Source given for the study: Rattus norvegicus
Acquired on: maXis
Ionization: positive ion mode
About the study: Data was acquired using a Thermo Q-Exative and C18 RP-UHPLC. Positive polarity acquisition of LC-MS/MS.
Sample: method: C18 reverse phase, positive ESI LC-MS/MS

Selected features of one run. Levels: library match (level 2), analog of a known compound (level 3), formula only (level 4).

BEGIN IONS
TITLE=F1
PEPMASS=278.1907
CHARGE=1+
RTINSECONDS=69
91.0546 42 C7H7+
105.0698 55 C8H9+
117.0704 60 C9H9+
155.0865 38 C12H11+
178.0774 34 C14H10+•
179.0849 51
191.0862 100 C15H11+
192.0904 20
203.0866 24
204.0924 19
205.1006 44 C16H13+
218.1080 72
233.1326 50 C18H17+
234.1349 17
END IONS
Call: Composition C20H24N+; not identified further. Likely class: Dibenzocycloheptenes. (p = 1.00)

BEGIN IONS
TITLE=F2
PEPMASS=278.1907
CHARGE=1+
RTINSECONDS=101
91.0547 37 C7H7+
105.0703 51 C8H9+
117.0698 84 C9H9+
155.0857 23 C12H11+
178.0791 30 C14H10+•
179.0847 40
191.0861 100 C15H11+
192.0918 22
203.0858 30
204.0939 42 C16H12+•
205.1014 51 C16H13+
218.1095 56 C17H14+•
233.1338 57 C18H17+
278.1913 22 C20H24N+ (precursor)
END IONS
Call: Composition C20H24N+; not identified further. Likely class: Dibenzocycloheptenes. (p = 1.00)

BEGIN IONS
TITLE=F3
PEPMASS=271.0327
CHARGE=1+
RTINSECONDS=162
92.0501 38 C6H6N+ from *c1ccc(N)cc1
93.0526 3
96.0433 3
108.0450 100 C6H6NO+
109.0479 8
110.0597 5 C6H8NO+
116.0279 13 C3H6N3S+
156.0119 38 C6H6NO2S+ from *S(=O)(=O)c1ccc(N)cc1
157.0144 2
177.9778 2
END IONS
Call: Neutral formula C9H10N4O2S2 ([M+H]+); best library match sulfamethizole, SMILES Cc1nnc(NS(=O)(=O)c2ccc(N)cc2)s1.

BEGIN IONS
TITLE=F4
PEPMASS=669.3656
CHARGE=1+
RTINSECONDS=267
117.0700 2
233.1338 14 C18H17+
234.1361 2
278.1917 100 C20H24N+
279.1945 19
END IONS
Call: Composition C42H50N2NaO4+; not identified further. (p = 0.91).
Possible structures for C21H25NO2 [2M+Na]+ (probability): 0.15 CN(C)CCCC1(OC=O)c2ccccc2CCc2ccccc21 (in silico) | 0.85 not listed

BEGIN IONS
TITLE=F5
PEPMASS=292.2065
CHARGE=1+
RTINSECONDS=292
117.0704 33 C9H9+
131.0864 27 C10H11+
178.0784 35 C14H10+•
179.0871 41
191.0859 100 C15H11+
192.0908 38
203.0865 27
204.0936 30 C16H12+•
205.1012 91 C16H13+
206.1083 53
217.1026 25
218.1092 49 C17H14+•
219.1155 37
292.2050 24 C21H26N+ (precursor)
END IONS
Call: Composition C21H26N+; not identified further. (p = 1.00)

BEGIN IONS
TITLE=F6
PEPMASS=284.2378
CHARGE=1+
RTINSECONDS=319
115.0551 17 C9H7+
117.0700 75 C9H9+
128.0628 42 C10H8+•
129.0706 41 C10H9+
131.0846 14
141.0700 32 C11H9+
143.0862 100 C11H11+
155.0857 16 C12H11+
157.1021 26 C12H13+
169.1015 11 C13H13+
171.1172 15 C13H15+
183.1181 13 C14H15+
197.1332 43 C15H17+
284.2377 44 C20H30N+ (precursor)
END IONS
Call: Composition C20H30N+; not identified further. (p = 1.00)

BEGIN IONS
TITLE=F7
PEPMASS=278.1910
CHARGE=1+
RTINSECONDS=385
91.0553 40 C7H7+ benzyl/tropylium
105.0704 37 C8H9+
117.0707 63 C9H9+
129.0702 30 C10H9+
155.0860 30 C12H11+
178.0779 42 C14H10+•
179.0856 47 C14H11+
191.0860 100 C15H11+
192.0909 41
203.0866 37
204.0933 37 C16H12+•
205.1017 65 C16H13+ from *C=C1c2ccccc2CCc2ccccc21
218.1097 78 C17H14+•
233.1330 63 C18H17+
END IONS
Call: Amitriptyline, C20H23N, [M+H]+, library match (level 2). SMILES CN(C)CCC=C1c2ccccc2CCc2ccccc21

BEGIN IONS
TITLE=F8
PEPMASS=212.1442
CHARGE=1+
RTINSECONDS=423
93.0584 12 C6H7N+•
93.0743 9
107.0904 11
119.0688 12
120.0814 100 C8H10N+
121.0827 13
142.0145 9
167.1649 8
168.0806 7 C12H10N+
169.0909 22
170.0961 25 C12H12N+
170.9134 7
193.9493 8
212.1456 30 C15H18N+ (precursor)
END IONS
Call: C15H18N+; most likely C15H17N as [M+H]+. No structure assigned. (p = 0.94)

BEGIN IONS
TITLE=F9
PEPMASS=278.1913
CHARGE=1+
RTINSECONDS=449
91.0552 55 C7H7+ benzyl/tropylium
105.0704 74 C8H9+
117.0702 64 C9H9+
149.0234 34
155.0861 38 C12H11+
178.0788 38 C14H10+•
179.0856 33 C14H11+
191.0866 100 C15H11+
192.0931 27 C15H12+•
203.0864 45
204.0928 29 C16H12+•
205.1013 81 C16H13+ from *C=C1c2ccccc2CCc2ccccc21
218.1091 76 C17H14+•
233.1331 60 C18H17+
END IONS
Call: Amitriptyline, C20H23N, [M+H]+, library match (level 2). SMILES CN(C)CCC=C1c2ccccc2CCc2ccccc21

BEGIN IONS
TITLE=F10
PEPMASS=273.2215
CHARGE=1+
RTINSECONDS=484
105.0696 30 C8H9+
109.1006 24 C8H13+
111.0812 45 C7H11O+
119.0870 27
121.1009 28 C9H13+
123.0800 21 C8H11O+
135.1196 20
145.1047 38
159.1177 24 C12H15+
163.1130 45 C11H15O+
188.1193 30 C13H16O+•
189.1266 24
258.1973 24 C18H26O+•
273.2210 100 C19H29O+ (precursor)
END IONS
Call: Composition C19H29O+; not identified further. (p = 0.97)
